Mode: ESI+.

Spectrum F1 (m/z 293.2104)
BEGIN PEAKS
m/z: 67.0547 | height: 8 | ion: C5H7+
m/z: 81.0701 | height: 25 | ion: C6H9+
m/z: 93.0701 | height: 6 | ion: C7H9+
m/z: 95.0856 | height: 11 | ion: C7H11+ (C11H18O3 lost)
m/z: 105.0699 | height: 8 | ion: C8H9+ (C10H20O3 lost)
m/z: 107.0856 | height: 10 | ion: C8H11+ (C10H18O3 lost)
m/z: 109.0647 | height: 13 | ion: C7H9O+ (C11H20O2 lost)
m/z: 109.1010 | height: 10 | ion: C8H13+ (C10H16O3 lost)
m/z: 119.0855 | height: 19 | ion: C9H11+ (C9H18O3 lost)
m/z: 133.1009 | height: 14 | ion: C10H13+ (C8H16O3 lost)
m/z: 137.0957 | height: 7 | ion: C9H13O+ (C9H16O2 lost)
m/z: 145.1006 | height: 7 | ion: C11H13+ (C7H16O3 lost)
m/z: 147.1163 | height: 11 | ion: C11H15+ (C7H14O3 lost)
m/z: 159.1165 | height: 7 | ion: C12H15+ (C6H14O3 lost)
m/z: 247.2051 | height: 7 | ion: C17H27O+ (CH2O2 lost)
m/z: 257.1890 | height: 11 | ion: C18H25O+ (2 H2O lost)
m/z: 275.1996 | height: 100 | ion: C18H27O2+ (H2O lost)
m/z: 293.2098 | height: 61 | ion: precursor
END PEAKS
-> Ion C18H29O3+, likely [M+H]+ of C18H28O3; structure open. Likely class: Fatty Acyls. Estimated probability 0.80. RT 9.6 min.

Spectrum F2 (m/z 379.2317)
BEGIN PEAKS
m/z: 69.0337 | height: 5 | ion: C4H5O+
m/z: 81.0338 | height: 33 | ion: C5H5O+
m/z: 81.0700 | height: 5 | ion: C6H9+
m/z: 83.0856 | height: 8 | ion: C6H11+
m/z: 85.0286 | height: 7 | ion: C4H5O2+
m/z: 97.1012 | height: 6 | ion: C7H13+
m/z: 99.0441 | height: 7 | ion: C5H7O2+
m/z: 109.0284 | height: 100 | ion: C6H5O2+
m/z: 127.0388 | height: 16 | ion: C6H7O3+
m/z: 145.0492 | height: 9 | ion: C6H9O4+
m/z: 163.0595 | height: 20 | ion: C6H11O5+
m/z: 163.1477 | height: 31 | ion: C12H19+
m/z: 181.0701 | height: 52 | ion: C6H13O6+ (C12H22O2 lost)
m/z: 181.1580 | height: 36 | ion: C12H21O+ (C6H14O7 lost)
m/z: 199.1689 | height: 33 | ion: C12H23O2+ (C6H12O6 lost)
m/z: 205.0698 | height: 8 | ion: C8H13O6+ (C10H22O2 lost)
m/z: 343.2096 | height: 8
m/z: 361.2210 | height: 26 | ion: C18H33O7+ (H2O lost)
END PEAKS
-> Composition C18H35O8+; not identified further. Estimated probability 0.98. RT 9.6 min.

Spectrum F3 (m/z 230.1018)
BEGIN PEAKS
m/z: 69.0339 | height: 3
m/z: 86.0603 | height: 56 | ion: C4H8NO+ (C6H8O4 lost)
m/z: 97.0285 | height: 12 | ion: C5H5O2+ (C5H11NO3 lost)
m/z: 98.0602 | height: 50 | ion: C5H8NO+ (C5H8O4 lost)
m/z: 109.0286 | height: 5 | ion: C6H5O2+ (C4H11NO3 lost)
m/z: 126.0547 | height: 2
m/z: 127.0387 | height: 1
m/z: 164.0703 | height: 2
m/z: 166.0858 | height: 2
m/z: 176.0702 | height: 1
m/z: 182.0807 | height: 49 | ion: C9H12NO3+ (CH4O2 lost)
m/z: 194.0807 | height: 100 | ion: C10H12NO3+ (2 H2O lost)
m/z: 212.0911 | height: 57 | ion: C10H14NO4+ (H2O lost)
m/z: 212.1121 | height: 1
m/z: 230.1015 | height: 33 | ion: precursor
END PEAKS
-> Composition C10H16NO5+; not identified further. Estimated probability 1.00. RT 1.3 min.
Ranked candidates for C10H17NO6 [M+H-H2O]+: 1-[(2,3,4,5-tetrahydroxyoxan-2-yl)methyl]pyrrolidin-2-one, O=C1CCCN1CC1(O)OCC(O)C(O)C1O, p=0.21 | O=C1CCCN1CC1(O)OC(CO)C(O)C1O (in silico), p=0.08 | something else, p=0.71

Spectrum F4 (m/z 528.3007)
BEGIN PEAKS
m/z: 81.0338 | height: 10 | ion: C5H5O+
m/z: 96.9942 | height: 2
m/z: 99.0442 | height: 6 | ion: C5H7O2+
m/z: 109.0284 | height: 36 | ion: C6H5O2+
m/z: 127.0387 | height: 7 | ion: C6H7O3+
m/z: 145.0488 | height: 5 | ion: C6H9O4+
m/z: 163.0594 | height: 13 | ion: C6H11O5+
m/z: 163.1475 | height: 13 | ion: C12H19+
m/z: 181.0701 | height: 29 | ion: C6H13O6+
m/z: 181.1581 | height: 16 | ion: C12H21O+
m/z: 199.1687 | height: 14 | ion: C12H23O2+
m/z: 205.0701 | height: 11 | ion: C8H13O6+
m/z: 343.2117 | height: 8
m/z: 361.2209 | height: 100 | ion: C18H33O7+ (C5H13NO5 lost)
m/z: 379.2313 | height: 44 | ion: C18H35O8+ (C5H11NO4 lost)
m/z: 517.0892 | height: 2
END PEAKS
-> Ion C23H46NO12+, likely [M+NH4]+ of C23H42O12; structure open. Estimated probability 0.89. RT 10.0 min.

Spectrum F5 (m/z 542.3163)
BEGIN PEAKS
m/z: 62.9925 | height: 7
m/z: 67.9120 | height: 13
m/z: 67.9160 | height: 18
m/z: 71.0495 | height: 18 | ion: C4H7O+
m/z: 81.0337 | height: 14 | ion: C5H5O+
m/z: 85.0285 | height: 16 | ion: C4H5O2+
m/z: 109.0285 | height: 43 | ion: C6H5O2+
m/z: 127.0388 | height: 7 | ion: C6H7O3+
m/z: 129.0544 | height: 11 | ion: C6H9O3+
m/z: 154.9208 | height: 6
m/z: 163.0591 | height: 12 | ion: C6H11O5+
m/z: 163.1475 | height: 13 | ion: C12H19+
m/z: 181.0698 | height: 31 | ion: C6H13O6+
m/z: 181.1584 | height: 28 | ion: C12H21O+
m/z: 199.1692 | height: 29 | ion: C12H23O2+
m/z: 343.2120 | height: 9
m/z: 361.2210 | height: 85 | ion: C18H33O7+ (C6H15NO5 lost)
m/z: 379.2312 | height: 100 | ion: C18H35O8+ (C6H13NO4 lost)
END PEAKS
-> Ion C24H48NO12+, likely [M+NH4]+ of C24H44O12; structure open. Estimated probability 0.98. RT 10.1 min.

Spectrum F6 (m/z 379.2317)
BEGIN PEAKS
m/z: 69.0338 | height: 6 | ion: C4H5O+
m/z: 81.0338 | height: 37 | ion: C5H5O+
m/z: 81.0701 | height: 7 | ion: C6H9+
m/z: 83.0858 | height: 8 | ion: C6H11+
m/z: 85.0287 | height: 5 | ion: C4H5O2+
m/z: 97.1013 | height: 11 | ion: C7H13+
m/z: 99.0444 | height: 9 | ion: C5H7O2+
m/z: 109.0284 | height: 100 | ion: C6H5O2+
m/z: 127.0387 | height: 21 | ion: C6H7O3+
m/z: 145.0494 | height: 11 | ion: C6H9O4+
m/z: 163.0596 | height: 27 | ion: C6H11O5+
m/z: 163.1476 | height: 35 | ion: C12H19+
m/z: 181.0701 | height: 62 | ion: C6H13O6+ (C12H22O2 lost)
m/z: 181.1582 | height: 38 | ion: C12H21O+ (C6H14O7 lost)
m/z: 199.1686 | height: 40 | ion: C12H23O2+ (C6H12O6 lost)
m/z: 205.0703 | height: 7 | ion: C8H13O6+ (C10H22O2 lost)
m/z: 343.2108 | height: 12 | ion: C18H31O6+ (2 H2O lost)
m/z: 361.2201 | height: 25
END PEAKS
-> Ion C18H35O8+, likely [M+H]+ of C18H34O8; structure open. Estimated probability 0.93. RT 11.0 min.

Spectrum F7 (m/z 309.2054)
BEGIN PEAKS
m/z: 57.0340 | height: 15 | ion: C3H5O+
m/z: 59.0497 | height: 12 | ion: C3H7O+
m/z: 71.0495 | height: 15 | ion: C4H7O+
m/z: 75.0445 | height: 14 | ion: C3H7O2+
m/z: 81.0702 | height: 23 | ion: C6H9+
m/z: 85.0287 | height: 97 | ion: C4H5O2+
m/z: 99.0805 | height: 20 | ion: C6H11O+
m/z: 107.0853 | height: 11 | ion: C8H11+
m/z: 109.0649 | height: 25 | ion: C7H9O+
m/z: 121.1012 | height: 10 | ion: C9H13+ (C9H16O4 lost)
m/z: 127.0748 | height: 13 | ion: C7H11O2+ (C11H18O2 lost)
m/z: 129.0544 | height: 33 | ion: C6H9O3+ (C12H20O lost)
m/z: 147.0648 | height: 26 | ion: C6H11O4+ (C12H18 lost)
m/z: 217.1579 | height: 11 | ion: C15H21O+ (C3H8O3 lost)
m/z: 263.2001 | height: 11 | ion: C17H27O2+ (CH2O2 lost)
m/z: 273.1841 | height: 35 | ion: C18H25O2+ (2 H2O lost)
m/z: 291.1946 | height: 81 | ion: C18H27O3+ (H2O lost)
m/z: 309.2042 | height: 100 | ion: precursor
END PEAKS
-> Composition C18H29O4+; not identified further. Estimated probability 0.92. RT 8.3 min.

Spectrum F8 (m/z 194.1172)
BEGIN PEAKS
m/z: 58.0657 | height: 6 | ion: C3H8N+ (C8H8O2 lost)
m/z: 68.0845 | height: 1
m/z: 68.0881 | height: 1
m/z: 98.0602 | height: 23 | ion: C5H8NO+ (C6H8O lost)
m/z: 111.9683 | height: 1
m/z: 126.0548 | height: 6 | ion: C6H8NO2+ (C5H8 lost)
m/z: 129.9787 | height: 1
m/z: 135.0437 | height: 13 | ion: C8H7O2+ (C3H9N lost)
m/z: 141.9698 | height: 1
m/z: 170.9723 | height: 4
m/z: 194.1171 | height: 100 | ion: precursor
END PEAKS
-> Composition C11H16NO2+; not identified further. Estimated probability 0.99. RT 4.8 min.

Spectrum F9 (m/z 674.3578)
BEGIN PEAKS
m/z: 71.0495 | height: 6 | ion: C4H7O+
m/z: 81.0337 | height: 9 | ion: C5H5O+
m/z: 85.0286 | height: 12 | ion: C4H5O2+
m/z: 99.0441 | height: 5 | ion: C5H7O2+
m/z: 109.0283 | height: 29 | ion: C6H5O2+
m/z: 127.0385 | height: 7 | ion: C6H7O3+
m/z: 145.0495 | height: 6 | ion: C6H9O4+
m/z: 163.0599 | height: 12 | ion: C6H11O5+
m/z: 163.1476 | height: 13 | ion: C12H19+
m/z: 181.0701 | height: 27 | ion: C6H13O6+
m/z: 181.1582 | height: 20 | ion: C12H21O+
m/z: 199.1688 | height: 19 | ion: C12H23O2+
m/z: 205.0701 | height: 16 | ion: C8H13O6+
m/z: 343.2108 | height: 14 | ion: C18H31O6+
m/z: 361.2209 | height: 100 | ion: C18H33O7+
m/z: 379.2314 | height: 76 | ion: C18H35O8+
m/z: 507.2781 | height: 7 | ion: C24H43O11+ (C5H13NO5 lost)
m/z: 525.2871 | height: 6
END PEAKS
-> Ion C29H56NO16+, likely [M+NH4]+ of C29H52O16; structure open. Estimated probability 0.98. RT 9.9 min.

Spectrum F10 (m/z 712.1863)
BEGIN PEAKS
m/z: 117.1569 | height: 1
m/z: 163.0385 | height: 100 | ion: C9H7O3+
m/z: 251.0696 | height: 2
m/z: 269.0800 | height: 4 | ion: C16H13O4+
m/z: 277.0491 | height: 1
m/z: 291.0858 | height: 2
m/z: 295.0592 | height: 62 | ion: C17H11O5+
m/z: 313.0688 | height: 7
m/z: 319.0812 | height: 2
m/z: 337.0908 | height: 22 | ion: C16H17O8+
m/z: 341.0643 | height: 4 | ion: C18H13O7+
m/z: 355.1004 | height: 4
m/z: 383.0579 | height: 1
m/z: 438.2951 | height: 1
m/z: 497.1068 | height: 2
m/z: 515.1158 | height: 6 | ion: C25H23O12+ (C9H11NO4 lost)
m/z: 631.1414 | height: 5 | ion: C33H27O13+ (CH7NO3 lost)
m/z: 677.1477 | height: 11 | ion: C34H29O15+ (H2O + NH3 lost)
END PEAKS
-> Ion C34H34NO16+, likely [M+NH4]+ of C34H30O16; structure open. Estimated probability 0.99. RT 7.6 min.

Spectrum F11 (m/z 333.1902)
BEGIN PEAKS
m/z: 57.0340 | height: 5 | ion: C3H5O+
m/z: 69.0704 | height: 16 | ion: C5H9+
m/z: 71.0495 | height: 9 | ion: C4H7O+
m/z: 81.0338 | height: 40 | ion: C5H5O+
m/z: 85.0286 | height: 8 | ion: C4H5O2+
m/z: 95.0856 | height: 5 | ion: C7H11+
m/z: 97.0649 | height: 7 | ion: C6H9O+
m/z: 99.0442 | height: 86 | ion: C5H7O2+
m/z: 109.0284 | height: 80 | ion: C6H5O2+
m/z: 127.0388 | height: 36 | ion: C6H7O3+
m/z: 135.1165 | height: 29 | ion: C10H15+ (C6H14O7 lost)
m/z: 145.0492 | height: 22 | ion: C6H9O4+ (C10H20O3 lost)
m/z: 153.1272 | height: 41 | ion: C10H17O+ (C6H12O6 lost)
m/z: 171.1374 | height: 22 | ion: C10H19O2+ (C6H10O5 lost)
m/z: 187.0594 | height: 5 | ion: C8H11O5+ (C8H18O2 lost)
m/z: 205.0701 | height: 100 | ion: C8H13O6+ (C8H16O lost)
m/z: 315.1792 | height: 44 | ion: C16H27O6+ (H2O lost)
m/z: 333.1901 | height: 85 | ion: precursor
END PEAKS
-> Composition C16H29O7+; not identified further. Estimated probability 0.98. RT 8.8 min.

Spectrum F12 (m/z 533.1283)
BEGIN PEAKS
m/z: 147.0439 | height: 8 | ion: C9H7O2+
m/z: 151.0381 | height: 3
m/z: 161.0227 | height: 3
m/z: 163.0387 | height: 9 | ion: C9H7O3+
m/z: 167.0330 | height: 3
m/z: 177.0174 | height: 2
m/z: 181.0484 | height: 3
m/z: 195.0280 | height: 4 | ion: C9H7O5+
m/z: 251.0690 | height: 5 | ion: C16H11O3+
m/z: 269.0809 | height: 11 | ion: C16H13O4+
m/z: 279.0639 | height: 2
m/z: 295.0592 | height: 59 | ion: C17H11O5+
m/z: 297.0738 | height: 4
m/z: 313.0694 | height: 17 | ion: C17H13O6+
m/z: 323.0540 | height: 24 | ion: C18H11O6+
m/z: 341.0646 | height: 100 | ion: C18H13O7+ (C7H12O6 lost)
m/z: 470.5156 | height: 2
m/z: 515.1116 | height: 2
END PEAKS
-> Ion C25H25O13+, likely [M+H]+ of C25H24O13; structure open. Estimated probability 0.92. RT 7.0 min.

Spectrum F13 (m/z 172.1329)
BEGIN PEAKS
m/z: 67.9473 | height: 1
m/z: 71.0859 | height: 2 | ion: C5H11+ (C4H7NO2 lost)
m/z: 85.0287 | height: 10 | ion: C4H5O2+ (C5H13N lost)
m/z: 88.1123 | height: 38 | ion: C5H14N+ (C4H4O2 lost)
m/z: 89.9402 | height: 1
m/z: 98.0599 | height: 1
m/z: 107.9504 | height: 1
m/z: 116.0706 | height: 1
m/z: 125.9605 | height: 1
m/z: 130.9660 | height: 4
m/z: 148.9767 | height: 11
m/z: 149.9401 | height: 1
m/z: 172.1327 | height: 100 | ion: precursor
END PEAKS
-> Ion C9H18NO2+, likely [M+H]+ of C9H17NO2; structure open. Estimated probability 0.95. RT 7.0 min.
Ranked candidates for C9H17NO2 [M+H]+: 4-oxo-N-pentylbutanamide, CCCCCNC(=O)CCC=O, p=0.10 | N-(3-methylbutyl)-4-oxobutanamide, CC(C)CCNC(=O)CCC=O, p=0.03 | CCC(C)CNC(=O)CCC=O (in silico), p=0.03 | something else, p=0.84

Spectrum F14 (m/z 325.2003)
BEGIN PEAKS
m/z: 67.0545 | height: 5 | ion: C5H7+
m/z: 95.0493 | height: 4 | ion: C6H7O+
m/z: 97.1013 | height: 7 | ion: C7H13+
m/z: 109.0645 | height: 5 | ion: C7H9O+
m/z: 115.0751 | height: 5 | ion: C6H11O2+
m/z: 121.0648 | height: 9 | ion: C8H9O+
m/z: 125.0958 | height: 13 | ion: C8H13O+
m/z: 137.0958 | height: 27 | ion: C9H13O+ (C9H16O4 lost)
m/z: 139.0751 | height: 13 | ion: C8H11O2+ (C10H18O3 lost)
m/z: 157.0854 | height: 6 | ion: C8H13O3+ (C10H16O2 lost)
m/z: 159.0797 | height: 5 | ion: C11H11O+ (C7H18O4 lost)
m/z: 163.0384 | height: 15 | ion: C9H7O3+ (C9H22O2 lost)
m/z: 189.1116 | height: 17 | ion: C9H17O4+ (C9H12O lost)
m/z: 233.1531 | height: 6 | ion: C15H21O2+ (C3H8O3 lost)
m/z: 271.1690 | height: 8 | ion: C18H23O2+ (3 H2O lost)
m/z: 289.1788 | height: 31 | ion: C18H25O3+ (2 H2O lost)
m/z: 307.1889 | height: 24 | ion: C18H27O4+ (H2O lost)
m/z: 325.1996 | height: 100 | ion: precursor
END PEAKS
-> Composition C18H29O5+; not identified further. Estimated probability 1.00. RT 9.6 min.

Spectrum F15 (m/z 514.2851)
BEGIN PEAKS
m/z: 71.0496 | height: 27 | ion: C4H7O+
m/z: 81.0336 | height: 9 | ion: C5H5O+
m/z: 81.8913 | height: 6
m/z: 85.0286 | height: 36 | ion: C4H5O2+
m/z: 109.0285 | height: 43 | ion: C6H5O2+
m/z: 127.0389 | height: 9 | ion: C6H7O3+
m/z: 129.0543 | height: 20 | ion: C6H9O3+
m/z: 135.1165 | height: 11 | ion: C10H15+
m/z: 153.1267 | height: 31 | ion: C10H17O+
m/z: 163.0593 | height: 21 | ion: C6H11O5+
m/z: 164.0913 | height: 10 | ion: C6H14NO4+
m/z: 171.1377 | height: 34 | ion: C10H19O2+
m/z: 181.0705 | height: 42 | ion: C6H13O6+
m/z: 199.0819 | height: 6
m/z: 205.0701 | height: 11 | ion: C8H13O6+
m/z: 315.1794 | height: 12
m/z: 333.1899 | height: 99 | ion: C16H29O7+ (C6H15NO5 lost)
m/z: 351.2009 | height: 100 | ion: C16H31O8+ (C6H13NO4 lost)
END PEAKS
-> Ion C22H44NO12+, likely [M+NH4]+ of C22H40O12; structure open. Estimated probability 0.95. RT 8.8 min.

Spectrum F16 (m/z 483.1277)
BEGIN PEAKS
m/z: 95.0494 | height: 1
m/z: 119.0489 | height: 1
m/z: 145.0286 | height: 1
m/z: 147.0436 | height: 85 | ion: C9H7O2+
m/z: 163.0385 | height: 100 | ion: C9H7O3+
m/z: 165.0541 | height: 1
m/z: 303.0853 | height: 24 | ion: C16H15O6+ (C9H8O4 lost)
m/z: 319.0804 | height: 13 | ion: C16H15O7+ (C9H8O3 lost)
m/z: 483.1272 | height: 58 | ion: precursor
END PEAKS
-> Composition C25H23O10+; not identified further. Estimated probability 1.00. RT 8.1 min.

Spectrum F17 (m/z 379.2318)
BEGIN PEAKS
m/z: 68.0251 | height: 9
m/z: 69.0339 | height: 7 | ion: C4H5O+
m/z: 81.0339 | height: 35 | ion: C5H5O+
m/z: 83.0859 | height: 8 | ion: C6H11+
m/z: 85.0286 | height: 6 | ion: C4H5O2+
m/z: 97.1015 | height: 9 | ion: C7H13+
m/z: 99.0441 | height: 11 | ion: C5H7O2+
m/z: 109.0284 | height: 100 | ion: C6H5O2+
m/z: 127.0387 | height: 20 | ion: C6H7O3+
m/z: 145.0489 | height: 12 | ion: C6H9O4+
m/z: 163.0595 | height: 25 | ion: C6H11O5+
m/z: 163.1477 | height: 34 | ion: C12H19+
m/z: 181.0701 | height: 54 | ion: C6H13O6+ (C12H22O2 lost)
m/z: 181.1582 | height: 38 | ion: C12H21O+ (C6H14O7 lost)
m/z: 199.1689 | height: 38 | ion: C12H23O2+ (C6H12O6 lost)
m/z: 205.0700 | height: 10 | ion: C8H13O6+ (C10H22O2 lost)
m/z: 343.2120 | height: 13 | ion: C18H31O6+ (2 H2O lost)
m/z: 361.2219 | height: 30 | ion: C18H33O7+ (H2O lost)
END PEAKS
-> Ion C18H35O8+, likely [M+H]+ of C18H34O8; structure open. Estimated probability 0.93. RT 10.6 min.

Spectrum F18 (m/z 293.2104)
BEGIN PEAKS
m/z: 71.0495 | height: 8 | ion: C4H7O+
m/z: 81.0703 | height: 11 | ion: C6H9+
m/z: 93.0700 | height: 7 | ion: C7H9+
m/z: 95.0858 | height: 7 | ion: C7H11+ (C11H18O3 lost)
m/z: 105.0699 | height: 8 | ion: C8H9+ (C10H20O3 lost)
m/z: 107.0854 | height: 7 | ion: C8H11+ (C10H18O3 lost)
m/z: 119.0853 | height: 9 | ion: C9H11+ (C9H18O3 lost)
m/z: 121.1012 | height: 9 | ion: C9H13+ (C9H16O3 lost)
m/z: 131.0852 | height: 7 | ion: C10H11+ (C8H18O3 lost)
m/z: 133.1009 | height: 9 | ion: C10H13+ (C8H16O3 lost)
m/z: 147.1165 | height: 8 | ion: C11H15+ (C7H14O3 lost)
m/z: 173.1316 | height: 7 | ion: C13H17+ (C5H12O3 lost)
m/z: 187.1483 | height: 6 | ion: C14H19+ (C4H10O3 lost)
m/z: 205.1581 | height: 14 | ion: C14H21O+ (C4H8O2 lost)
m/z: 219.1737 | height: 7 | ion: C15H23O+ (C3H6O2 lost)
m/z: 257.1891 | height: 10 | ion: C18H25O+ (2 H2O lost)
m/z: 275.1997 | height: 100 | ion: C18H27O2+ (H2O lost)
m/z: 293.2096 | height: 51 | ion: precursor
END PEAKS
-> Composition C18H29O3+; not identified further. Estimated probability 0.99. RT 10.1 min.

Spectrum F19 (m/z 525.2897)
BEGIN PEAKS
m/z: 71.0495 | height: 6 | ion: C4H7O+
m/z: 81.0337 | height: 22 | ion: C5H5O+
m/z: 85.0287 | height: 13 | ion: C4H5O2+
m/z: 97.1015 | height: 4 | ion: C7H13+
m/z: 99.0442 | height: 8 | ion: C5H7O2+
m/z: 109.0284 | height: 62 | ion: C6H5O2+
m/z: 127.0387 | height: 13 | ion: C6H7O3+
m/z: 145.0502 | height: 4 | ion: C6H9O4+
m/z: 163.0596 | height: 22 | ion: C6H11O5+
m/z: 163.1474 | height: 19 | ion: C12H19+
m/z: 181.0700 | height: 55 | ion: C6H13O6+
m/z: 181.1579 | height: 26 | ion: C12H21O+
m/z: 199.1687 | height: 22 | ion: C12H23O2+
m/z: 205.0708 | height: 12 | ion: C8H13O6+
m/z: 343.2099 | height: 10 | ion: C18H31O6+ (C6H14O6 lost)
m/z: 361.2209 | height: 100 | ion: C18H33O7+ (C6H12O5 lost)
m/z: 379.2303 | height: 27
m/z: 407.0981 | height: 4
END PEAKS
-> Composition C24H45O12+; not identified further. Estimated probability 0.99. RT 10.2 min.

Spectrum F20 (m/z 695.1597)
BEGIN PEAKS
m/z: 97.0034 | height: 2
m/z: 133.0282 | height: 2
m/z: 135.0437 | height: 6 | ion: C8H7O2+
m/z: 136.0518 | height: 3
m/z: 145.0282 | height: 2
m/z: 147.0438 | height: 2
m/z: 161.0232 | height: 8 | ion: C9H5O3+
m/z: 162.0309 | height: 3
m/z: 163.0385 | height: 79 | ion: C9H7O3+
m/z: 181.0496 | height: 2
m/z: 187.0390 | height: 5 | ion: C11H7O3+
m/z: 279.0651 | height: 3
m/z: 295.0577 | height: 5
m/z: 297.0751 | height: 15 | ion: C17H13O5+
m/z: 319.0800 | height: 3
m/z: 323.0542 | height: 64 | ion: C18H11O6+
m/z: 341.0647 | height: 100 | ion: C18H13O7+
m/z: 677.1490 | height: 14 | ion: C34H29O15+ (H2O lost)
END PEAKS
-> Ion C34H31O16+, likely [M+H]+ of C34H30O16; structure open. Likely class: Organooxygen compounds. Estimated probability 0.95. RT 8.2 min.

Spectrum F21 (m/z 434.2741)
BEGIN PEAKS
m/z: 71.0494 | height: 6 | ion: C4H7O+
m/z: 97.0025 | height: 2
m/z: 109.1009 | height: 2
m/z: 119.0854 | height: 3
m/z: 124.1676 | height: 2
m/z: 127.1114 | height: 12 | ion: C8H15O+
m/z: 133.1011 | height: 4
m/z: 143.1063 | height: 5 | ion: C8H15O2+
m/z: 145.1004 | height: 4
m/z: 151.1114 | height: 15 | ion: C10H15O+
m/z: 155.1061 | height: 11 | ion: C9H15O2+
m/z: 174.9700 | height: 2
m/z: 201.1635 | height: 4
m/z: 207.1044 | height: 2
m/z: 219.1738 | height: 4 | ion: C15H23O+
m/z: 237.1842 | height: 100 | ion: C15H25O2+ (C6H15NO6 lost)
m/z: 255.1948 | height: 34 | ion: C15H27O3+ (C6H13NO5 lost)
m/z: 434.2678 | height: 3
END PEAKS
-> Ion C21H40NO8+, likely [M+NH4]+ of C21H36O8; structure open. Estimated probability 0.98. RT 9.5 min.

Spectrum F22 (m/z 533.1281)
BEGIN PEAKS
m/z: 89.9317 | height: 2
m/z: 133.0281 | height: 4
m/z: 135.0437 | height: 3
m/z: 147.0435 | height: 9 | ion: C9H7O2+
m/z: 151.0386 | height: 3
m/z: 161.0231 | height: 5 | ion: C9H5O3+
m/z: 163.0384 | height: 12 | ion: C9H7O3+
m/z: 181.0487 | height: 2
m/z: 187.0387 | height: 4
m/z: 195.0289 | height: 3
m/z: 267.0641 | height: 3
m/z: 269.0799 | height: 6 | ion: C16H13O4+
m/z: 279.0639 | height: 3
m/z: 295.0594 | height: 30 | ion: C17H11O5+
m/z: 297.0749 | height: 5 | ion: C17H13O5+
m/z: 313.0697 | height: 11 | ion: C17H13O6+
m/z: 323.0540 | height: 28 | ion: C18H11O6+
m/z: 341.0644 | height: 100 | ion: C18H13O7+ (C7H12O6 lost)
END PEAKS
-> Ion C25H25O13+, likely [M+H]+ of C25H24O13; structure open. Estimated probability 0.89. RT 6.3 min.

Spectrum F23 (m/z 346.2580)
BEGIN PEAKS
m/z: 67.0545 | height: 5
m/z: 81.0703 | height: 8
m/z: 95.0855 | height: 7
m/z: 97.1012 | height: 5
m/z: 107.0856 | height: 13 | ion: C8H11+
m/z: 109.1011 | height: 11 | ion: C8H13+
m/z: 121.1008 | height: 5 | ion: C9H13+
m/z: 125.0958 | height: 8 | ion: C8H13O+
m/z: 133.1012 | height: 6 | ion: C10H13+
m/z: 149.1320 | height: 5 | ion: C11H17+ (C7H19NO5 lost)
m/z: 155.1062 | height: 26 | ion: C9H15O2+ (C9H21NO3 lost)
m/z: 173.1168 | height: 100 | ion: C9H17O3+ (C9H19NO2 lost)
m/z: 189.1116 | height: 16
m/z: 195.1374 | height: 16
m/z: 213.1478 | height: 17 | ion: C12H21O3+ (C6H15NO2 lost)
m/z: 257.1893 | height: 6 | ion: C18H25O+ (H11NO4 lost)
m/z: 275.1998 | height: 57 | ion: C18H27O2+ (H9NO3 lost)
m/z: 293.2103 | height: 31 | ion: C18H29O3+ (2 H2O + NH3 lost)
END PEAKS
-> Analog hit: FA 18:1;O3 | [M+NH4]+ | delta -2.0157 | -H2. (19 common, 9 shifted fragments) Formula C18H32O5, [M+NH4]+. The scaffold is a hypothesis. RT 9.8 min.

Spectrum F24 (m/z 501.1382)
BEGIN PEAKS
m/z: 119.0492 | height: 2
m/z: 147.0437 | height: 100 | ion: C9H7O2+
m/z: 163.0385 | height: 51 | ion: C9H7O3+
m/z: 303.0840 | height: 3
m/z: 319.0805 | height: 1
m/z: 321.0950 | height: 1
m/z: 458.2724 | height: 1
m/z: 483.1273 | height: 14 | ion: C25H23O10+ (H2O lost)
END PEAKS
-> Composition C25H25O11+; not identified further. Likely class: Organooxygen compounds. Estimated probability 1.00. RT 7.8 min.

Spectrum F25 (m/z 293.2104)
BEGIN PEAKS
m/z: 81.0702 | height: 16 | ion: C6H9+
m/z: 83.0858 | height: 6 | ion: C6H11+
m/z: 95.0857 | height: 7 | ion: C7H11+ (C11H18O3 lost)
m/z: 105.0699 | height: 6 | ion: C8H9+ (C10H20O3 lost)
m/z: 107.0855 | height: 7 | ion: C8H11+ (C10H18O3 lost)
m/z: 109.0648 | height: 14 | ion: C7H9O+ (C11H20O2 lost)
m/z: 119.0853 | height: 8 | ion: C9H11+ (C9H18O3 lost)
m/z: 121.1012 | height: 7 | ion: C9H13+ (C9H16O3 lost)
m/z: 133.1009 | height: 11 | ion: C10H13+ (C8H16O3 lost)
m/z: 145.1006 | height: 7 | ion: C11H13+ (C7H16O3 lost)
m/z: 147.1164 | height: 9 | ion: C11H15+ (C7H14O3 lost)
m/z: 149.0958 | height: 6 | ion: C10H13O+ (C8H16O2 lost)
m/z: 151.1112 | height: 6 | ion: C10H15O+ (C8H14O2 lost)
m/z: 163.1113 | height: 6 | ion: C11H15O+ (C7H14O2 lost)
m/z: 247.2051 | height: 6 | ion: C17H27O+ (CH2O2 lost)
m/z: 257.1893 | height: 11 | ion: C18H25O+ (2 H2O lost)
m/z: 275.1997 | height: 100 | ion: C18H27O2+ (H2O lost)
m/z: 293.2099 | height: 64 | ion: precursor
END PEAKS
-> Composition C18H29O3+; not identified further. Likely class: Fatty Acyls. Estimated probability 0.99. RT 10.7 min.
Ranked candidates for C18H28O3 [M+H]+: FA 18:4+1O, CCC=CCC1C(=O)C=CC1CCCCCCCC(=O)O, p=0.10 | something else, p=0.90

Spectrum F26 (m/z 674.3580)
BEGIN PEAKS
m/z: 81.0338 | height: 10 | ion: C5H5O+
m/z: 85.0286 | height: 15 | ion: C4H5O2+
m/z: 109.0284 | height: 31 | ion: C6H5O2+
m/z: 111.0437 | height: 5 | ion: C6H7O2+
m/z: 127.0387 | height: 9 | ion: C6H7O3+
m/z: 129.0547 | height: 8 | ion: C6H9O3+
m/z: 145.0488 | height: 6 | ion: C6H9O4+
m/z: 163.0598 | height: 12 | ion: C6H11O5+
m/z: 163.1473 | height: 11 | ion: C12H19+
m/z: 181.0701 | height: 33 | ion: C6H13O6+
m/z: 181.1580 | height: 21 | ion: C12H21O+
m/z: 199.1689 | height: 22 | ion: C12H23O2+
m/z: 205.0698 | height: 11 | ion: C8H13O6+
m/z: 279.1060 | height: 7 | ion: C11H19O8+
m/z: 343.2092 | height: 12
m/z: 361.2206 | height: 100 | ion: C18H33O7+
m/z: 379.2311 | height: 64 | ion: C18H35O8+
m/z: 525.2909 | height: 10 | ion: C24H45O12+ (C5H11NO4 lost)
END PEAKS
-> Ion C29H56NO16+, likely [M+NH4]+ of C29H52O16; structure open. Estimated probability 0.98. RT 10.1 min.

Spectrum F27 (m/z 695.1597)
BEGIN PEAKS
m/z: 97.0022 | height: 3
m/z: 135.0438 | height: 4
m/z: 136.0515 | height: 3
m/z: 137.0232 | height: 2
m/z: 147.0440 | height: 2
m/z: 161.0230 | height: 6 | ion: C9H5O3+
m/z: 163.0385 | height: 38 | ion: C9H7O3+
m/z: 177.0179 | height: 2
m/z: 181.0487 | height: 2
m/z: 187.0387 | height: 4
m/z: 267.0650 | height: 2
m/z: 279.0641 | height: 2
m/z: 295.0600 | height: 3
m/z: 297.0749 | height: 10 | ion: C17H13O5+
m/z: 323.0543 | height: 46 | ion: C18H11O6+
m/z: 341.0647 | height: 100 | ion: C18H13O7+
m/z: 457.0888 | height: 3
m/z: 677.1423 | height: 5
END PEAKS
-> Ion C34H31O16+, likely [M+H]+ of C34H30O16; structure open. Likely class: Organooxygen compounds. Estimated probability 0.95. RT 8.4 min.

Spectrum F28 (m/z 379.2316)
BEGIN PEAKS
m/z: 67.8944 | height: 4
m/z: 81.0338 | height: 37 | ion: C5H5O+
m/z: 81.0700 | height: 4 | ion: C6H9+
m/z: 83.0859 | height: 7 | ion: C6H11+
m/z: 97.1012 | height: 10 | ion: C7H13+
m/z: 99.0442 | height: 8 | ion: C5H7O2+
m/z: 109.0284 | height: 100 | ion: C6H5O2+
m/z: 121.1008 | height: 4 | ion: C9H13+
m/z: 127.0388 | height: 15 | ion: C6H7O3+
m/z: 145.0492 | height: 10 | ion: C6H9O4+
m/z: 163.0596 | height: 21 | ion: C6H11O5+
m/z: 163.1476 | height: 29 | ion: C12H19+
m/z: 181.0701 | height: 50 | ion: C6H13O6+ (C12H22O2 lost)
m/z: 181.1582 | height: 32 | ion: C12H21O+ (C6H14O7 lost)
m/z: 199.1687 | height: 33 | ion: C12H23O2+ (C6H12O6 lost)
m/z: 205.0701 | height: 5 | ion: C8H13O6+ (C10H22O2 lost)
m/z: 343.2118 | height: 8 | ion: C18H31O6+ (2 H2O lost)
m/z: 361.2209 | height: 20 | ion: C18H33O7+ (H2O lost)
END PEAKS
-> Ion C18H35O8+, likely [M+H]+ of C18H34O8; structure open. Estimated probability 0.93. RT 10.1 min.

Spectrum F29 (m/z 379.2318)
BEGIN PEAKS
m/z: 81.0338 | height: 36 | ion: C5H5O+
m/z: 81.0702 | height: 6 | ion: C6H9+
m/z: 83.0858 | height: 7 | ion: C6H11+
m/z: 85.0286 | height: 6 | ion: C4H5O2+
m/z: 97.1013 | height: 8 | ion: C7H13+
m/z: 99.0441 | height: 7 | ion: C5H7O2+
m/z: 107.0857 | height: 5 | ion: C8H11+
m/z: 109.0284 | height: 100 | ion: C6H5O2+
m/z: 127.0388 | height: 16 | ion: C6H7O3+
m/z: 145.0491 | height: 11 | ion: C6H9O4+
m/z: 163.0598 | height: 24 | ion: C6H11O5+
m/z: 163.1477 | height: 30 | ion: C12H19+
m/z: 181.0702 | height: 58 | ion: C6H13O6+ (C12H22O2 lost)
m/z: 181.1582 | height: 35 | ion: C12H21O+ (C6H14O7 lost)
m/z: 199.1688 | height: 33 | ion: C12H23O2+ (C6H12O6 lost)
m/z: 205.0695 | height: 6 | ion: C8H13O6+ (C10H22O2 lost)
m/z: 343.2105 | height: 10 | ion: C18H31O6+ (2 H2O lost)
m/z: 361.2216 | height: 20 | ion: C18H33O7+ (H2O lost)
END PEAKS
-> Ion C18H35O8+, likely [M+H]+ of C18H34O8; structure open. Estimated probability 0.93. RT 10.8 min.

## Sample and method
Organism: Solanum
Acquired on: Q Exactive Plus
Preparation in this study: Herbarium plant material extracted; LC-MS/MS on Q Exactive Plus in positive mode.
Material: herbarium plant specimen
Method: positive mode, Q Exactive Plus
Project: RFA Herbarium Solanum samples 2018
